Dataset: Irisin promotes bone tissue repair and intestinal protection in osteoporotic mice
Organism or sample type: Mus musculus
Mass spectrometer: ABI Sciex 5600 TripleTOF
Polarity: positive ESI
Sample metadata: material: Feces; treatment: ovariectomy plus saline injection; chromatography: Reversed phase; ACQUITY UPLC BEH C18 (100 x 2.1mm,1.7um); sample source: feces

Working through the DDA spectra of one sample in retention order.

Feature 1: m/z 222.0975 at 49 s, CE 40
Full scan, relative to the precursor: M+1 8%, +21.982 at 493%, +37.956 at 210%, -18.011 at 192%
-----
{56.0503, 106} C3H6N+
{60.0452, 118} C2H6NO+
{68.0501, 44} C4H6N+
{69.0339, 46} C4H5O+
{70.0658, 110} C4H8N+
{74.0606, 49} C3H8NO+
{80.0501, 46} C5H6N+
{81.0341, 70} C5H5O+
{84.0449, 553} C4H6NO+
{84.0813, 46} C5H10N+
{86.0602, 50} C4H8NO+
{87.0319, 140}
{90.0557, 77} C3H8NO2+
{95.0608, 43}
{96.0450, 260} C5H6NO+
{97.0290, 121} C5H5O2+
{98.0606, 252} C5H8NO+
{102.0556, 89} C4H8NO2+
{104.1074, 454} C5H14NO+
{105.1108, 78}
{109.0286, 54} C6H5O2+
{112.0758, 48} C6H10NO+
{122.0608, 77} C7H8NO+
{126.0553, 723} C6H8NO2+ (C2H8O4 lost)
{127.0393, 48} C6H7O3+ (C2H9NO3 lost)
{131.0582, 124}
{138.0548, 999} C7H8NO2+ (CH8O4 lost)
{140.0707, 288} C7H10NO2+ (CH6O4 lost)
{140.0818, 93}
{144.0657, 573} C6H10NO3+ (C2H6O3 lost)
{158.0813, 385} C7H12NO3+ (CH2O2 + H2O lost)
{168.0652, 261} C8H10NO3+ (3 H2O lost)
{176.0936, 118}
{186.0761, 866} C8H12NO4+ (2 H2O lost)
{204.0866, 766} C8H14NO5+ (H2O lost)
{222.0981, 119} C8H16NO6+ precursor
-----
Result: Likely formula C8H15NO6 ([M+H]+, ion C8H16NO6+). Class: Organooxygen compounds.
Structure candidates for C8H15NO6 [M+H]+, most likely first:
- N-Acetyl-D-Mannosamine, CC(=O)NC(C=O)C(O)C(O)C(O)CO 0.11
- N-acetylglucosamine, CC(=O)NC1C(O)OC(CO)C(O)C1O 0.10
- CN(C=O)C1C(O)OC(CO)C(O)C1O 0.04
- other 0.75

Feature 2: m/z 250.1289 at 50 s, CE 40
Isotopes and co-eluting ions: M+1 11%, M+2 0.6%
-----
{55.0550, 124}
{72.0451, 36} C3H6NO+
{82.0657, 32}
{83.0498, 45}
{84.0814, 106} C5H10N+
{97.0287, 83} C5H5O2+
{98.0606, 36} C5H8NO+
{100.0760, 123} C5H10NO+
{101.0601, 172}
{112.0761, 79} C6H10NO+
{114.0552, 34} C5H8NO2+
{118.0864, 46} C5H12NO2+
{130.0862, 56} C6H12NO2+
{132.0659, 33}
{136.0760, 50} C8H10NO+
{142.0863, 71} C7H12NO2+
{150.0913, 56} C9H12NO+
{168.1018, 42} C9H14NO2+ (CH6O4 lost)
{178.0859, 66}
{186.1124, 68} C9H16NO3+ (CH2O2 + H2O lost)
{196.0968, 155} C10H14NO3+ (3 H2O lost)
{214.1072, 164} C10H16NO4+ (2 H2O lost)
{232.1185, 999} C10H18NO5+ (H2O lost)
{250.1284, 325} C10H20NO6+ precursor
-----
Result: Level 3: related to the [M+H]+ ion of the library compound, CC(CO)NC(C=O)C(O)C(O)C(O)CO, with +C (+12.0000 Da). Likely C10H19NO6, observed as [M+H]+. Treat the relationship as a lead only.

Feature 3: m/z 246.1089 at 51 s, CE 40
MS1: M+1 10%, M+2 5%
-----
{70.0658, 16} C4H8N+
{71.0612, 23} C3H7N2+
{72.0816, 62} C4H10N+
{84.0449, 16} C4H6NO+
{84.0814, 28} C5H10N+
{86.0608, 15} C4H8NO+
{86.0968, 22} C5H12N+
{87.0559, 35} C3H7N2O+
{90.0556, 166} C3H8NO2+
{114.0552, 18} C5H8NO2+
{114.0663, 14}
{115.0507, 13}
{127.0743, 13}
{130.0503, 19} C5H8NO3+
{132.0768, 363} C4H10N3O2+
{140.0818, 119} C6H10N3O+
{147.0760, 22} C5H11N2O3+ (C4H5NO2 lost)
{152.0820, 30} C7H10N3O+ (C2H6O4 lost)
{184.0717, 55} C7H10N3O3+ (C2H6O2 lost)
{185.0798, 28}
{186.0870, 242}
{198.0874, 20} C8H12N3O3+ (CH4O2 lost)
{228.0987, 46} C9H14N3O4+ (H2O lost)
{246.1087, 999} C9H16N3O5+ precursor
-----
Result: Ion formula C9H16N3O5+; adduct and structure open.

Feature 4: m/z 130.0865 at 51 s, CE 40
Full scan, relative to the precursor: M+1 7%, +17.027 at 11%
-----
{56.0503, 35}
{70.0658, 38}
{84.0451, 401} C4H6NO+ (C2H6O lost)
{84.0813, 999} C5H10N+ (CH2O2 lost)
{130.0865, 183} C6H12NO2+ precursor
-----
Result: Ion formula C6H12NO2+; adduct and structure open. Class: Carboxylic acids and derivatives. Possibly formed in the source.

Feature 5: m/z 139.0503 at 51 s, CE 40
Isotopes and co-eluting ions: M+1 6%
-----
{68.0504, 30} C4H6N+ (C2HNO2 lost)
{93.0452, 363} C5H5N2+ (CH2O2 lost)
{95.0609, 222} C5H7N2+ (CO2 lost)
{121.0401, 999} C6H5N2O+ (H2O lost)
{122.0432, 33}
{139.0505, 808} C6H7N2O2+ precursor
-----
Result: [M+H]+, C6H6N2O2, C(=Cc1c[nH]cn1)C(=O)O, Urocanic acid [level 2]. Belongs to Azoles.

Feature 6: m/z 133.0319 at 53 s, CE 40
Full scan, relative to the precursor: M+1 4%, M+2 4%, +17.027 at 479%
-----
{53.0394, 55} C4H5+ (CH4O2S lost)
{57.0342, 47} C3H5O+ (C2H4OS lost)
{58.0659, 34}
{58.9958, 99} C2H3S+ (C3H6O2 lost)
{59.0735, 38}
{61.0115, 739} C2H5S+ (C3H4O2 lost)
{70.0659, 41}
{74.0244, 93}
{74.9906, 50} C2H3OS+ (C3H6O lost)
{75.0269, 51} C3H7S+ (C2H2O2 lost)
{77.0062, 49} C2H5OS+ (C3H4O lost)
{81.0454, 55}
{82.0532, 31}
{85.0113, 89} C4H5S+ (CH4O2 lost)
{85.0289, 131} C4H5O2+ (CH4S lost)
{87.0270, 999} C4H7S+ (CH2O2 lost)
{88.0218, 31}
{88.0396, 42}
{88.0764, 42}
{90.0555, 99}
{91.0217, 30}
{91.0589, 163}
{102.0916, 289}
{105.0009, 39}
{105.0703, 35}
{112.0216, 155}
{113.0299, 78}
{123.0795, 231}
{133.0320, 273} C5H9O2S+ precursor
-----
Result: Ion formula C5H9O2S+; adduct and structure open.

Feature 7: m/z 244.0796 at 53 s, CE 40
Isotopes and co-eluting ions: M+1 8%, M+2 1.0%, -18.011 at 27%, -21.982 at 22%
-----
{70.0657, 14} C4H8N+
{84.0813, 5} C5H10N+
{97.0288, 11} C5H5O2+
{112.0510, 57}
{124.0370, 12} C4H7NNaO2+
{128.0703, 6} C6H10NO2+
{130.0493, 10}
{180.0647, 8} C7H11NNaO3+ (CH2O2 + H2O lost)
{226.0687, 101} C8H13NNaO5+ (H2O lost)
{244.0786, 999} C8H15NNaO6+ precursor
-----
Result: Likely formula C8H15NO6 ([M+Na]+, ion C8H15NNaO6+). Class: Organooxygen compounds. Another ion of the same compound would help confirm this.

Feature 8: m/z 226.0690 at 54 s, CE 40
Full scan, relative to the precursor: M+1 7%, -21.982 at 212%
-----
{70.0656, 16} C4H8N+
{83.0107, 9} C2H4NaO2+
{84.0450, 26} C4H6NO+
{84.0813, 8} C5H10N+
{85.0288, 6} C4H5O2+
{96.0445, 15} C5H6NO+
{97.0289, 28} C5H5O2+
{109.0766, 6}
{110.0714, 8}
{114.0663, 5}
{116.0706, 8} C5H10NO2+
{126.0550, 14} C6H8NO2+
{130.0494, 7} C5H8NO3+ (C3H5NaO2 lost)
{134.0598, 25} C8H8NO+ (H5NaO4 lost)
{137.1073, 7}
{140.0339, 14} C6H6NO3+ (C2H7NaO2 lost)
{148.0368, 101} C6H7NNaO2+ (C2H6O3 lost)
{156.0764, 6}
{162.0545, 7}
{164.0824, 8}
{166.0070, 8}
{180.0659, 17}
{181.0977, 6}
{208.0601, 21}
{226.0688, 999} C8H13NNaO5+ precursor
-----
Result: Ion formula C8H13NNaO5+; adduct and structure open. Another ion of the same compound would help confirm this.

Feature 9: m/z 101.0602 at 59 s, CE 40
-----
{53.0394, 34}
{55.0551, 999} C4H7+ (CH2O2 lost)
{56.0504, 422}
{56.9657, 74}
{57.0342, 34}
{58.0658, 64}
{59.0499, 345} C3H7O+ (C2H2O lost)
{60.0452, 146}
{72.0815, 48}
{74.0972, 62}
{81.0705, 48}
{82.0117, 95}
{83.0498, 180} C5H7O+ (H2O lost)
{83.0771, 47}
{84.0451, 449}
{85.0288, 87} C4H5O2+ (CH4 lost)
{87.0019, 64}
{87.0686, 58}
{91.0170, 48}
{97.0081, 127}
{101.0604, 356} C5H9O2+ precursor
-----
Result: Likely formula C5H8O2 ([M+H]+, ion C5H9O2+).
Structure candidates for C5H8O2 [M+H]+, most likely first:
- 5-valerolactone, O=C1CCCCO1 0.12
- 4-pentenoic acid, C=CCCC(=O)O 0.05
- Gamma-Valerolactone, CC1CCC(=O)O1 0.05
- Glutaraldehyde, O=CCCCC=O 0.03
- other 0.75

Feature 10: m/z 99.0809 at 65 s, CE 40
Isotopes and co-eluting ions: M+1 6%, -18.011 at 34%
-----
{53.0395, 37}
{55.0550, 135} C4H7+ (C2H4O lost)
{57.0343, 44} C3H5O+ (C3H6 lost)
{79.0550, 224}
{81.0705, 999} C6H9+ (H2O lost)
{82.0738, 41}
{99.0809, 147} C6H11O+ precursor
-----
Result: Ion formula C6H11O+; adduct and structure open.

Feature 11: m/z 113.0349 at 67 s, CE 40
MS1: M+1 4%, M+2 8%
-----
{70.0295, 620} C3H4NO+ (HNCO lost)
{70.0658, 30}
{72.9379, 88}
{90.9484, 29}
{95.0246, 53} C4H3N2O+ (H2O lost)
{96.0084, 399} C4H2NO2+ (NH3 lost)
{96.0450, 21}
{113.0348, 999} C4H5N2O2+ precursor
-----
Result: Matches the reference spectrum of Uracil. Formula C4H4N2O2, ion [M+H]+, structure O=c1[nH]ccc(=O)[nH]1. Compound class: Diazines.

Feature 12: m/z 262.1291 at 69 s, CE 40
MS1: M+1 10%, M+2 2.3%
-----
{55.0551, 82} C4H7+
{56.0503, 29}
{57.0344, 45} C3H5O+
{59.0374, 29}
{69.0343, 132} C4H5O+
{70.0659, 28}
{72.0815, 578} C4H10N+
{73.0291, 31} C3H5O2+
{81.0343, 38} C5H5O+
{82.0658, 33} C5H8N+
{84.0451, 41} C4H6NO+
{84.0813, 443} C5H10N+
{85.0290, 133} C4H5O2+
{86.0971, 60} C5H12N+
{87.0322, 188}
{97.0289, 164} C5H5O2+
{99.0447, 46} C5H7O2+
{102.0919, 103} C5H12NO+
{112.0396, 126} C5H6NO2+
{112.0761, 29}
{114.0917, 89} C6H12NO+
{118.0865, 264} C5H12NO2+
{126.0916, 35} C7H12NO+
{127.0393, 109} C6H7O3+
{130.0864, 205} C6H12NO2+
{143.0581, 90}
{150.0917, 116} C9H12NO+
{154.0864, 55} C8H12NO2+
{161.0681, 88}
{180.1016, 37} C10H14NO2+ (CH6O4 lost)
{196.0974, 119} C10H14NO3+ (CH6O3 lost)
{198.1129, 239} C10H16NO3+ (CH2O2 + H2O lost)
{216.1234, 743} C10H18NO4+ (CH2O2 lost)
{234.1337, 124} C10H20NO5+ (CO lost)
{244.1180, 565} C11H18NO5+ (H2O lost)
{262.1292, 999} C11H20NO6+ precursor
-----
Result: Ion formula C11H20NO6+; adduct and structure open. Class: Carboxylic acids and derivatives.

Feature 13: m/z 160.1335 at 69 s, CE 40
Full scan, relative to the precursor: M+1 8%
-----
{55.0551, 301} C4H7+
{59.0498, 60} C3H7O+
{60.0817, 413} C3H10N+
{83.0497, 103} C5H7O+ (C3H11NO lost)
{101.0604, 565} C5H9O2+ (C3H9N lost)
{113.9639, 19}
{114.0554, 39}
{160.1336, 999} C8H18NO2+ precursor
-----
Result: Ion formula C8H18NO2+; adduct and structure open.

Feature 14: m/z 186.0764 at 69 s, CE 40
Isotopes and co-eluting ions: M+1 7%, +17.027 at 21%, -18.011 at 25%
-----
{61.0291, 46} C2H5O2+
{70.0658, 186} C4H8N+
{84.0450, 999} C4H6NO+
{84.0813, 52} C5H10N+
{87.0559, 52}
{96.0449, 49} C5H6NO+ (C3H6O3 lost)
{98.0604, 51} C5H8NO+ (C3H4O3 lost)
{116.0708, 377} C5H10NO2+ (C3H2O2 lost)
{126.0552, 807} C6H8NO2+ (C2H4O2 lost)
{128.0708, 36}
{138.0552, 129} C7H8NO2+ (CH4O2 lost)
{140.0818, 60}
{140.1070, 97}
{144.0656, 93} C6H10NO3+ (C2H2O lost)
{168.0652, 32}
{186.0752, 74} C8H12NO4+ precursor
-----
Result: Ion formula C8H12NO4+; adduct and structure open. Possibly formed in the source.

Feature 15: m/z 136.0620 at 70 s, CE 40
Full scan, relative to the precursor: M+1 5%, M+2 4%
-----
{55.0299, 27} C2H3N2+ (C3H3N3 lost)
{67.0297, 13} C3H3N2+ (C2H3N3 lost)
{82.0405, 30} C3H4N3+ (C2H2N2 lost)
{92.0253, 12}
{94.0404, 211} C4H4N3+ (CH2N2 lost)
{110.0352, 301}
{112.0508, 28}
{119.0354, 336} C5H3N4+ (NH3 lost)
{128.0458, 15}
{136.0620, 999} C5H6N5+ precursor
-----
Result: Ion formula C5H6N5+; adduct and structure open.

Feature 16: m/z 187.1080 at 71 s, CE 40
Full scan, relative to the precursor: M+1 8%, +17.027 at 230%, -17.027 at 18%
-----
{70.0659, 396} C4H8N+
{72.0815, 42} C4H10N+
{82.0659, 123} C5H8N+
{84.0451, 74} C4H6NO+
{84.0813, 79} C5H10N+
{85.0484, 46}
{116.0709, 999} C5H10NO2+ (C3H5NO lost)
{124.0758, 58} C7H10NO+ (CH5NO2 lost)
{127.0587, 50}
{128.0709, 389} C6H10NO2+ (C2H5NO lost)
{142.0867, 176} C7H12NO2+ (CH3NO lost)
{187.1069, 119} C8H15N2O3+ precursor
-----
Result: Likely formula C8H14N2O3 ([M+H]+, ion C8H15N2O3+). Class: Carboxylic acids and derivatives.
Structure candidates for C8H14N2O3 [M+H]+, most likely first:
- Alanyl-proline, CC(N)C(=O)N1CCCC1C(=O)O 0.47
- 1-[2-(methylamino)acetyl]pyrrolidine-2-carboxylic acid, CNCC(=O)N1CCCC1C(=O)O 0.04
- other 0.49

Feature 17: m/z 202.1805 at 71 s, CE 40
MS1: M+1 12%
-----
{57.0708, 38} C4H9+
{62.0608, 272} C2H8NO+
{70.0658, 91}
{71.0612, 34}
{72.0815, 23}
{81.0704, 31} C6H9+
{84.0813, 157} C5H10N+
{85.0653, 90} C5H9O+
{86.0971, 51}
{102.0916, 711} C5H12NO+
{103.0950, 23}
{116.0707, 39}
{123.1171, 38} C9H15+ (C2H9NO2 lost)
{129.1023, 28}
{130.0866, 34}
{142.0862, 25}
{202.1807, 999} C11H24NO2+ precursor
-----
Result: Tentative: 4-Hydroxy-1-(2-hydroxyethyl)-2,2,6,6-tetramethylpiperidine (C11H23NO2, [M+H]+), CC1(C)CC(O)CC(C)(C)N1CCO, or a close isomer.

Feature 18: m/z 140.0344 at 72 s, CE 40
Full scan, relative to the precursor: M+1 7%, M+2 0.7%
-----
{94.0486, 42}
{98.0062, 36}
{112.0397, 999} C5H6NO2+ (CO lost)
{113.0428, 33}
{122.0435, 96}
{122.0608, 45}
{123.0553, 40}
{123.0921, 33}
{140.0345, 907} C6H6NO3+ precursor
-----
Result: Likely formula C6H5NO3 ([M+H]+, ion C6H6NO3+).
